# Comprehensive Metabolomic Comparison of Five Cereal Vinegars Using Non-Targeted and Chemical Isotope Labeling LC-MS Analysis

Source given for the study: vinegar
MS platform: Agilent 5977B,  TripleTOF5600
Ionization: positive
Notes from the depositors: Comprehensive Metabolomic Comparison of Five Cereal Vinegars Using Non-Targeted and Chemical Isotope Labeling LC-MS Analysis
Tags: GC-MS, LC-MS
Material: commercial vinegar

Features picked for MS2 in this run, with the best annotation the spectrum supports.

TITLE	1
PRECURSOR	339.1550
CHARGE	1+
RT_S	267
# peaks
(55.057,51)
(70.066,295) (C4H8N+)
(72.083,95)
(82.066,184) (C5H8N+)
(84.047,131)
(84.086,76)
(86.097,216) (C5H12N+)
(98.106,65)
(100.077,999) (C5H10NO+)
(110.065,119)
(110.079,68)
(120.082,176)
(128.063,59)
(131.116,70)
(146.079,531)
(146.097,120) (C10H12N+)
(156.071,92)
(164.075,33)
(166.085,112)
(180.096,87)
(181.086,104) (C10H13O3+)
(181.101,198) (C14H13+)
(192.095,107)
(192.106,102)
(209.092,250) (C10H13N2O3+)
(240.144,40)
(245.081,54) (C14H13O4+ (loss of C2H10N2O2))
(247.146,55) (C14H19N2O2+ (loss of C2H4O4))
(249.122,137)
(275.142,43)
(293.111,45)
(293.149,162) (C15H21N2O4+ (loss of CH2O2))
(293.159,59)
(339.153,510) (C16H23N2O6+ (precursor))
Annotation: Likely formula C16H22N2O6 ([M+H]+, ion C16H23N2O6+). Class: Carboxylic acids and derivatives. Estimated probability 0.94.

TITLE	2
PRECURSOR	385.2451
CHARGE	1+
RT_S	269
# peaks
(70.067,634)
(72.083,122)
(86.097,89) (C5H12N+)
(175.109,121) (C7H15N2O3+)
(183.115,39)
(183.149,999) (C10H19N2O+)
(185.166,113) (C10H21N2O+)
(211.143,519) (C11H19N2O2+)
(213.165,39)
(310.211,114) (C16H28N3O3+ (loss of C2H5NO2))
(385.245,215) (C18H33N4O5+ (precursor))
Annotation: Likely formula C18H32N4O5 ([M+H]+, ion C18H33N4O5+). Estimated probability 0.97.
Candidates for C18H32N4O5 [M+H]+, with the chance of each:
CCC(C)C(NC(=O)C1CCCN1)C(=O)NC(C(=O)NCC(=O)O)C(C)C (in silico) (8%)
CC(C)CC(NC(=O)C1CCCN1)C(=O)NC(C(=O)NCC(=O)O)C(C)C (in silico) (7%)
not listed (85%)

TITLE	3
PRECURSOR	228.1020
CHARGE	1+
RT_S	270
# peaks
(78.036,64)
(127.057,102)
(128.061,168)
(129.065,34)
(153.059,37)
(154.066,160) (C11H8N+ (loss of C3H6O2))
(155.074,82)
(156.080,999) (C11H10N+ (loss of C3H4O2))
(167.071,59)
(180.080,54) (C13H10N+ (loss of CH4O2))
(182.095,122) (C13H12N+ (loss of CH2O2))
(183.076,31)
(183.110,41)
(199.062,50)
(200.079,43)
(228.102,829) (C14H14NO2+ (precursor))
Annotation: Ion formula C14H14NO2+; adduct and structure open. Estimated probability 1.00.

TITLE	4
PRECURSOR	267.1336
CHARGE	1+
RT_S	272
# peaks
(81.033,32)
(96.045,379) (C5H6NO+)
(98.097,40)
(109.052,54)
(136.039,138) (C7H6NO2+)
(165.066,54) (C8H9N2O2+)
(221.129,999) (C12H17N2O2+ (loss of CH2O2))
(267.134,766) (C13H19N2O4+ (precursor))
Annotation: Likely formula C13H18N2O4 ([M+H]+, ion C13H19N2O4+). Class: Carboxylic acids and derivatives. Estimated probability 0.74.
Candidates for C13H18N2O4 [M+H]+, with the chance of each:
4-methyl-2-[(2-pyridin-3-yloxyacetyl)amino]pentanoic acid, CC(C)CC(NC(=O)COc1cccnc1)C(=O)O (24%)
not listed (76%)

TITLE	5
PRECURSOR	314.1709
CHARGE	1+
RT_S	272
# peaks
(56.053,33)
(69.072,130)
(84.046,615)
(86.098,661) (C5H12N+)
(90.056,138) (C3H8NO2+)
(129.066,364) (C5H9N2O2+)
(169.136,86)
(197.129,999) (C10H17N2O2+)
(225.122,77) (C11H17N2O3+ (loss of C3H7NO2))
Annotation: Ion formula C14H24N3O5+; adduct and structure open. Estimated probability 1.00.

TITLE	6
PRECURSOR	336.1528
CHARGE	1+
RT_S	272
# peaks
(70.066,10)
(86.098,16)
(86.107,16)
(112.034,42)
(126.054,19)
(128.105,13)
(132.105,20)
(148.086,21) (C6H11N3Na+)
(151.092,21)
(152.033,28)
(161.048,22)
(162.100,22) (C7H13N3Na+)
(172.051,30) (C9H6N3O+)
(174.097,30)
(175.122,45)
(179.102,38) (C6H15N2O4+)
(183.149,23) (C10H19N2O+)
(214.098,33) (C12H12N3O+)
(219.112,178)
(244.019,18)
(246.086,9)
(247.107,273)
(265.122,172)
(290.150,39)
(336.152,999) (C14H23N3NaO5+ (precursor))
Annotation: Likely formula C14H23N3O5 ([M+Na]+, ion C14H23N3NaO5+). Estimated probability 0.93.

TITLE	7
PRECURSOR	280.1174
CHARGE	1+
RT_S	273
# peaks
(71.051,357)
(77.041,105)
(91.055,501) (C7H7+)
(93.033,69) (C6H5O+)
(95.052,198)
(99.044,894) (C5H7O2+)
(107.048,93) (C7H7O+)
(118.063,150)
(119.046,269)
(121.027,92) (C7H5O2+)
(122.030,80)
(123.043,232) (C7H7O2+)
(123.050,133)
(130.071,68)
(136.074,934)
(146.082,73) (C6H12NO3+)
(147.045,204) (C9H7O2+)
(147.089,131)
(148.097,256) (C6H14NO3+)
(149.023,999) (C8H5O3+)
(150.027,747)
(165.055,521) (C9H9O3+)
(166.087,139) (C9H12NO2+)
(175.090,95)
(176.093,183) (C7H14NO4+)
(176.108,96) (C11H14NO+)
(182.080,381)
(190.101,99)
(202.047,102)
(208.111,69)
(224.121,72)
(234.094,73)
(234.114,110) (C13H16NO3+ (loss of CH2O2))
(234.130,440)
(252.121,124) (C13H18NO4+ (loss of CO))
(262.125,136)
Annotation: Likely formula C14H17NO5 ([M+H]+, ion C14H18NO5+). Estimated probability 0.97.
Candidates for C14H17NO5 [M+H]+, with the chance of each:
CC(=O)CCC(=O)NC(Cc1ccc(O)cc1)C(=O)O (in silico) (10%)
not listed (90%)

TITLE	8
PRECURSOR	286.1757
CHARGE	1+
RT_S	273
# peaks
(70.066,579) (C4H8N+)
(72.085,52)
(81.050,55)
(86.098,730)
(98.095,30)
(116.071,999) (C5H10NO2+)
(127.048,86)
(128.056,92)
(128.069,57)
(142.061,48) (C5H8N3O2+)
(143.117,814) (C7H15N2O+)
(146.097,37)
(150.052,37)
(154.066,120) (C11H8N+)
(155.079,38)
(170.094,119)
(172.100,40)
(182.058,62)
(182.103,137)
(194.069,42)
(196.076,57)
(197.093,43) (C9H13N2O3+ (loss of C4H11NO))
(199.098,72) (C10H15O4+ (loss of C3H9N3))
(200.111,172)
(208.065,44)
(212.073,133)
(212.094,111)
(222.117,45)
(223.097,76)
(224.073,46)
(240.097,118)
(240.141,181)
(241.109,63)
(268.114,50)
(268.138,50)
Annotation: Likely formula C13H23N3O4 ([M+H]+, ion C13H24N3O4+). Class: Carboxylic acids and derivatives. Estimated probability 0.97.
Candidates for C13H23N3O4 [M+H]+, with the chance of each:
CC(C)CC(N)C(=O)NCC(=O)N1CCCC1C(=O)O (18%)
Ile-Gly-Pro, CCC(C)C(N)C(=O)NCC(=O)N1CCCC1C(=O)O (12%)
Gly-Ile-Pro, CCC(C)C(NC(=O)CN)C(=O)N1CCCC1C(=O)O (11%)
Gly-Leu-Pro, CC(C)CC(NC(=O)CN)C(=O)N1CCCC1C(=O)O (11%)
Ala-Val-Pro, CC(N)C(=O)NC(C(=O)N1CCCC1C(=O)O)C(C)C (5%)
not listed (43%)

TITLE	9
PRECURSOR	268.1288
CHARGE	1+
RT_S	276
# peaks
(57.074,78)
(66.038,54)
(81.042,62)
(83.060,196) (C4H7N2+)
(85.063,45)
(93.046,77) (C5H5N2+)
(95.063,132)
(109.080,64)
(110.071,999) (C5H8N3+)
(137.050,88)
(148.071,56) (C4H10N3O3+)
(152.074,32)
(156.076,486) (C6H10N3O2+)
(178.084,54)
(180.108,35)
(181.136,74)
(193.088,32)
(194.141,40)
(210.078,33)
(221.126,34)
(222.091,34)
(222.125,371) (C11H16N3O2+ (loss of CH2O2))
(224.144,34)
(250.145,87)
(268.131,409) (C12H18N3O4+ (precursor))
Annotation: Likely formula C12H17N3O4 ([M+H]+, ion C12H18N3O4+). Estimated probability 0.93.

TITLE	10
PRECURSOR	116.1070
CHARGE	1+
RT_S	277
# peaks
(55.934,32)
(56.971,262)
(57.941,33)
(60.044,202) (C2H6NO+ (loss of C4H8))
(70.066,999) (C4H8N+ (loss of C2H6O))
(72.939,74)
Annotation: Ion formula C6H14NO+; adduct and structure open. Estimated probability 0.98.

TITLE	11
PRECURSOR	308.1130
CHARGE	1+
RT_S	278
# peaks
(108.083,74)
(110.068,75)
(111.044,142) (C6H7O2+)
(131.069,100) (C6H11O3+)
(134.061,403) (C8H8NO+)
(138.017,75)
(144.078,95)
(146.097,115) (C10H12N+)
(149.059,68) (C9H9O2+)
(152.072,137) (C8H10NO2+)
(160.076,101) (C10H10NO+)
(160.113,101) (C11H14N+)
(164.104,208)
(172.113,83) (C12H14N+)
(174.131,73)
(176.074,137)
(188.105,65)
(190.075,88)
(190.088,66) (C11H12NO2+)
(191.090,104)
(192.067,77) (C10H10NO3+)
(192.102,466) (C11H14NO2+)
(202.094,113)
(203.092,73) (C9H15O5+)
(216.103,999) (C13H14NO2+ (loss of C2H4O4))
(217.106,70)
(218.119,539) (C13H16NO2+ (loss of C2H2O4))
(220.059,281)
(234.108,97)
(236.130,86) (C13H18NO3+ (loss of C2O3))
(244.102,193)
(262.107,629) (C14H16NO4+ (loss of CH2O2))
(264.126,226)
(280.131,80)
(290.107,695)
(308.112,709) (C15H18NO6+ (precursor))
Annotation: Likely formula C15H17NO6 ([M+H]+, ion C15H18NO6+). Estimated probability 0.92.

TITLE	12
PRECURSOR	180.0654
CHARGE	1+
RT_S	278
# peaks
(53.042,48)
(65.042,199)
(77.039,317) (C6H5+)
(78.031,174)
(79.054,380) (C6H7+)
(80.050,147) (C5H6N+)
(80.058,59)
(91.055,63) (C7H7+ (loss of C2H3NO3))
(92.052,94)
(106.063,270)
(106.070,101)
(107.084,102)
(108.040,102)
(108.046,34)
(117.057,178)
(118.055,107)
(124.118,146)
(133.054,227)
(134.059,999) (C8H8NO+ (loss of CH2O2))
(134.095,152)
(138.060,58)
(139.066,77)
(151.049,121)
(152.102,40)
(162.093,42)
(180.064,396) (C9H10NO3+ (precursor))
Annotation: Likely formula C9H9NO3 ([M+H]+, ion C9H10NO3+). Estimated probability 0.98.
Candidates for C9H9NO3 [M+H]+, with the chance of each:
O=C(O)CCC(=O)c1cccnc1 (16%)
CC1C(=O)OCc2ccc(C=O)n21 (4%)
not listed (80%)

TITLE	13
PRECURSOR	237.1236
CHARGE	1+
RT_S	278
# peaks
(69.037,36)
(70.067,62)
(77.040,93)
(93.045,33)
(93.071,39)
(95.064,31)
(103.055,259) (C8H7+)
(109.077,118) (C6H9N2+)
(120.081,999) (C8H10N+)
(122.091,70)
(131.054,36)
(132.068,47)
(135.093,170) (C8H11N2+)
(136.096,47)
(137.108,526) (C8H13N2+)
(149.102,63)
(163.041,52)
(166.086,259) (C9H12NO2+ (loss of C3H5NO))
(191.080,50)
(191.147,37)
(219.143,33)
Annotation: Likely formula C12H16N2O3 ([M+H]+, ion C12H17N2O3+). Estimated probability 0.97.
Candidates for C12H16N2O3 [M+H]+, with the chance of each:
Ala-phe, CC(N)C(=O)NC(Cc1ccccc1)C(=O)O (6%)
beta-Ala-Phe, NCCC(=O)NC(Cc1ccccc1)C(=O)O (4%)
not listed (90%)

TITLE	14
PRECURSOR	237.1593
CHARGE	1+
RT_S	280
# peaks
(55.056,44)
(77.040,72) (C6H5+)
(80.053,58)
(91.055,39)
(103.056,239)
(108.045,57) (C6H6NO+)
(109.075,45) (C6H9N2+)
(120.081,999) (C8H10N+)
(122.097,39)
(135.091,96) (C8H11N2+)
(136.101,48)
(137.108,472) (C8H13N2+)
(142.122,37)
(149.056,38)
(150.093,43)
(151.040,31)
(166.085,206) (C9H12NO2+ (loss of C4H9N))
(177.140,50) (C11H17N2+ (loss of C2H4O2))
(191.077,49)
(219.116,41)
(219.148,61) (C13H19N2O+ (loss of H2O))
(237.159,582) (C13H21N2O2+ (precursor))
Annotation: Likely formula C13H20N2O2 ([M+H]+, ion C13H21N2O2+). Estimated probability 0.88.

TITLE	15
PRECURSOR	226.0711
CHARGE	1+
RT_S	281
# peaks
(53.042,30)
(67.044,71)
(68.052,58)
(69.072,58)
(77.040,217)
(78.036,51)
(79.054,510) (C6H7+)
(80.046,33)
(84.048,45)
(85.029,61) (C4H5O2+)
(86.098,84)
(94.030,88) (C5H4NO+)
(105.051,34)
(106.032,52)
(106.065,858) (C7H8N+)
(112.038,165) (C5H6NO2+)
(117.060,58)
(122.028,36)
(128.061,107)
(133.052,181)
(134.060,999) (C8H8NO+ (loss of C2H4O4))
(151.040,30)
(152.072,163) (C8H10NO2+ (loss of C2H2O3))
(180.066,799) (C9H10NO3+ (loss of CH2O2))
(180.094,67)
(182.062,33)
(183.073,101)
(193.994,46)
(194.004,86)
(198.077,52) (C9H12NO4+ (loss of CO))
(198.096,58)
(210.037,48)
(210.097,108)
Annotation: Likely formula C10H11NO5 ([M+H]+, ion C10H12NO5+). Estimated probability 0.85.

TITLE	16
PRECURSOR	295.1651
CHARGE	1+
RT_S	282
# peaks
(86.097,57) (C5H12N+)
(91.056,420) (C7H7+)
(107.050,48) (C7H7O+)
(119.050,227) (C8H7O+)
(136.075,999) (C8H10NO+)
Annotation: [M+H]+ of C15H22N2O4: H-Tyr-Leu-OH, CC(C)CC(NC(=O)C(N)Cc1ccc(O)cc1)C(=O)O, or an isomer much like it. Estimated probability 0.93.
Candidates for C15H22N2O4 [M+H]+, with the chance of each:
H-Tyr-Leu-OH, CC(C)CC(NC(=O)C(N)Cc1ccc(O)cc1)C(=O)O (20%)
H-Tyr-Ile-OH, CCC(C)C(NC(=O)C(N)Cc1ccc(O)cc1)C(=O)O (9%)
not listed (71%)

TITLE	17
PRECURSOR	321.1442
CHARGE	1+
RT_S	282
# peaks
(118.067,141)
(120.083,62)
(127.060,64)
(128.059,119)
(129.061,74)
(130.064,129) (C9H8N+)
(131.064,83)
(141.060,87)
(143.076,266)
(144.081,999) (C10H10N+)
(146.059,117)
(154.061,121)
(156.079,101)
(158.096,228) (C11H12N+)
(160.078,61)
(167.078,89)
(168.081,382) (C12H10N+)
(170.094,69)
(180.089,65)
(182.086,158)
(184.111,88)
(188.069,437) (C11H10NO2+)
(192.063,67)
(193.993,101)
(194.096,90) (C14H12N+)
(205.098,139) (C11H13N2O2+)
(212.104,71)
(214.072,130) (C9H12NO5+)
(222.088,151)
(230.115,67)
(244.093,76)
(248.122,166)
(257.095,65)
(286.114,62)
(303.130,77)
(321.147,318) (C16H21N2O5+ (precursor))
Annotation: Likely formula C16H20N2O5 ([M+H]+, ion C16H21N2O5+). Estimated probability 0.91.

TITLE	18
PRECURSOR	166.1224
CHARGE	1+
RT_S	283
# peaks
(68.051,195)
(78.034,121) (C5H4N+ (loss of C5H12O))
(80.049,30)
(96.044,999) (C5H6NO+ (loss of C5H10))
(166.122,367) (C10H16NO+ (precursor))
Annotation: Ion formula C10H16NO+; adduct and structure open. Estimated probability 1.00.
